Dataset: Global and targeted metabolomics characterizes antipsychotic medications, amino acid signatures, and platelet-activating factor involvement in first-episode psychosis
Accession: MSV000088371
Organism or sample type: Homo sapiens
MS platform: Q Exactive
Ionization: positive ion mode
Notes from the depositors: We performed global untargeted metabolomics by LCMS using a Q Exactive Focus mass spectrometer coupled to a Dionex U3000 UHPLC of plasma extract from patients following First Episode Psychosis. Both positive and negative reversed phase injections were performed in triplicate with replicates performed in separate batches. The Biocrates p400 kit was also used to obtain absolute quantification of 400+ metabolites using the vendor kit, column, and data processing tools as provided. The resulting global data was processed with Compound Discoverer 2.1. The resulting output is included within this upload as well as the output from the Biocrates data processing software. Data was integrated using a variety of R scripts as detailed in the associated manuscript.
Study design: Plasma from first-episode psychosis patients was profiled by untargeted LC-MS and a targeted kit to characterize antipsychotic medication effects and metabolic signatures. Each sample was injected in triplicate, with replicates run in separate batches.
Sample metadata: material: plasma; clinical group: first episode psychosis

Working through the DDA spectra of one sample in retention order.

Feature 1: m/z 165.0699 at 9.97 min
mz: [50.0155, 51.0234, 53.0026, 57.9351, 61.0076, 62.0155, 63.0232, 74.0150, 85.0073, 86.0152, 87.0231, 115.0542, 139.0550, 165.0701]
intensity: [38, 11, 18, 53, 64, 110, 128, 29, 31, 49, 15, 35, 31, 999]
label: ["C4H2+•", "C4H3+", null, null, null, null, "C5H3+", null, null, null, null, "C9H7+ loss of C4H2", "C11H7+ loss of C2H2", "C13H9+ precursor"]
Assignment: Tentative composition C13H9+.

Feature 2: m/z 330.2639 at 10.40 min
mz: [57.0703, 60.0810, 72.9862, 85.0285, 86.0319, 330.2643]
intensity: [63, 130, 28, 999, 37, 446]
label: ["C4H9+", "C3H10N+", null, "C4H5O2+", null, "C18H36NO4+ precursor"]
Assignment: The ion is C18H36NO4+.

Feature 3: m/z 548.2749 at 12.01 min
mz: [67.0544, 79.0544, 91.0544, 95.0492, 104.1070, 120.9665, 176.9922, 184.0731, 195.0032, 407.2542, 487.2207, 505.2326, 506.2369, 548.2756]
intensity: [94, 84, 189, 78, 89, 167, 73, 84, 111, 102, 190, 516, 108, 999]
label: ["C5H7+", "C6H7+", "C7H7+", "C6H7O+", "C5H14NO+", null, "C3H7NaO5P+", null, "C3H9NaO6P+", null, "C25H37NaO6P+ loss of C2H7NO", "C25H39NaO7P+ loss of C2H5N", null, "C27H44NNaO7P+ precursor"]
Assignment: The ion is C27H44NNaO7P+. Class: Glycerophospholipids.

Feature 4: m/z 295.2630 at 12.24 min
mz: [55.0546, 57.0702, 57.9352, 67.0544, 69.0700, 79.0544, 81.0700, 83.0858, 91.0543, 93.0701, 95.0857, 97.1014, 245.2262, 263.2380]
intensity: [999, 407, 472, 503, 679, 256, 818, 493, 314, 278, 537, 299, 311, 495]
label: ["C4H7+", "C4H9+", null, "C5H7+", "C5H9+", "C6H7+", "C6H9+", "C6H11+", "C7H7+", "C7H9+", "C7H11+", "C7H13+", "C18H29+ loss of CH6O2", "C18H31O+ loss of CH4O"]
Assignment: The ion is C19H35O2+. Class: Fatty Acyls.

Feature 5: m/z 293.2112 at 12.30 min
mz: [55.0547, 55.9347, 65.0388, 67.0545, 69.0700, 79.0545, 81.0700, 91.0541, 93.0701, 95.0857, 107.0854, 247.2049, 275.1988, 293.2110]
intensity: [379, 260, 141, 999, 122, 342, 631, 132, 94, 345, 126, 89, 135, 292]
label: ["C4H7+", null, "C5H5+", "C5H7+", "C5H9+", "C6H7+", "C6H9+", "C7H7+", "C7H9+", "C7H11+", "C8H11+", "C17H27O+ loss of CH2O2", null, "C18H29O3+ precursor"]
Assignment: The ion is C18H29O3+.

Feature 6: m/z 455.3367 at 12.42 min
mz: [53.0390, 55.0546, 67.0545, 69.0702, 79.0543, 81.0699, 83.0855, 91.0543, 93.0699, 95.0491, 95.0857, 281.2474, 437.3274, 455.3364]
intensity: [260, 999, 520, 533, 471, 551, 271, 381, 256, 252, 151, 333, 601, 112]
label: ["C4H5+", "C4H7+", "C5H7+", "C5H9+", "C6H7+", "C6H9+", "C6H11+", "C7H7+", "C7H9+", "C6H7O+", "C7H11+", "C18H33O2+", "C26H45O5+ loss of H2O", "C26H47O6+ precursor"]
Assignment: Formula only (level 4): ion C26H47O6+; adduct uncertain.

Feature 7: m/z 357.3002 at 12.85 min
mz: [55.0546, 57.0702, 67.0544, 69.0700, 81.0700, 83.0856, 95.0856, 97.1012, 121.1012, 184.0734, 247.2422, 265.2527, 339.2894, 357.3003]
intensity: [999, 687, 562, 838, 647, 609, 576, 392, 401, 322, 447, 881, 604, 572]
label: ["C4H7+", "C4H9+", "C5H7+", "C5H9+", "C6H9+", "C6H11+", "C7H11+", "C7H13+", "C9H13+", null, "C18H31+", "C18H33O+ loss of C3H8O3", "C21H39O3+ loss of H2O", "C21H41O4+ precursor"]
Assignment: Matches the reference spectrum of MG 18:1: C21H40O4, ion [M+H]+.

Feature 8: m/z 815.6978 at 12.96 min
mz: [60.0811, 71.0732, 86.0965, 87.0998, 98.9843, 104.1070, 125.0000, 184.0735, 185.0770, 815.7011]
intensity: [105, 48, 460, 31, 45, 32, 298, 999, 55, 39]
label: ["C3H10N+", null, "C5H12N+", null, "H4O4P+", null, "C2H6O4P+", "C5H15NO4P+", null, "C47H96N2O6P+ precursor"]
Assignment: SM 42:1;O2, C47H95N2O6P, [M+H]+; sphingomyelin by its class-specific fragments.

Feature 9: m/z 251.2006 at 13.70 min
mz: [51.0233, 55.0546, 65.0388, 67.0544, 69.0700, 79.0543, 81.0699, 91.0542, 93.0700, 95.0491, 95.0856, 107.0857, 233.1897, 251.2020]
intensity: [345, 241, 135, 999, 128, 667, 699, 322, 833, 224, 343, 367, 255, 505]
label: ["C4H3+", "C4H7+", "C5H5+", "C5H7+", "C5H9+", "C6H7+", "C6H9+", "C7H7+", "C7H9+", "C6H7O+", "C7H11+", "C8H11+", "C16H25O+ loss of H2O", "C16H27O2+ precursor"]
Assignment: The ion is C16H27O2+.

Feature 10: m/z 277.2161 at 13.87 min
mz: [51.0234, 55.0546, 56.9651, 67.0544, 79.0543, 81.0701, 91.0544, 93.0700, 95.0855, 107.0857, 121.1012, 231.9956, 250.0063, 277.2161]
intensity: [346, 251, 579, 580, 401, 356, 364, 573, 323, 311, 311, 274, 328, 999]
label: ["C4H3+", "C4H7+", null, "C5H7+", "C6H7+", "C6H9+", "C7H7+", "C7H9+", "C7H11+", "C8H11+", "C9H13+", null, null, "C18H29O2+ precursor"]
Assignment: The ion is C18H29O2+.

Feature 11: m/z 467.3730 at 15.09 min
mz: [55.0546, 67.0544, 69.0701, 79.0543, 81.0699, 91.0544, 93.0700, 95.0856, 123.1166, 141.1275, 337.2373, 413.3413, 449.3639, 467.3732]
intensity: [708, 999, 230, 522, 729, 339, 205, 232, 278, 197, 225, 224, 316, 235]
label: ["C4H7+", "C5H7+", "C5H9+", "C6H7+", "C6H9+", "C7H7+", "C7H9+", "C7H11+", "C9H15+", "C9H17O+", "C20H33O4+", "C28H45O2+ loss of 3 H2O", "C28H49O4+ loss of H2O", "C28H51O5+ precursor"]
Assignment: The ion is C28H51O5+.

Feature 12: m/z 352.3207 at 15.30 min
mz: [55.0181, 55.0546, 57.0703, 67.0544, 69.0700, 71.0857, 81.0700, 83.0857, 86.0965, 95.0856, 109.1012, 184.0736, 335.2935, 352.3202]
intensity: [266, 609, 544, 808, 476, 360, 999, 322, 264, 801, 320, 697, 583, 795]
label: ["C3H3O+", "C4H7+", "C4H9+", "C5H7+", "C5H9+", "C5H11+", "C6H9+", "C6H11+", "C5H12N+", "C7H11+", "C8H13+", null, "C22H39O2+ loss of NH3", "C22H42NO2+ precursor"]
Assignment: C22H42NO2+ fits the precursor and fragments; [M+H]+ of C22H41NO2. Structure not assigned.
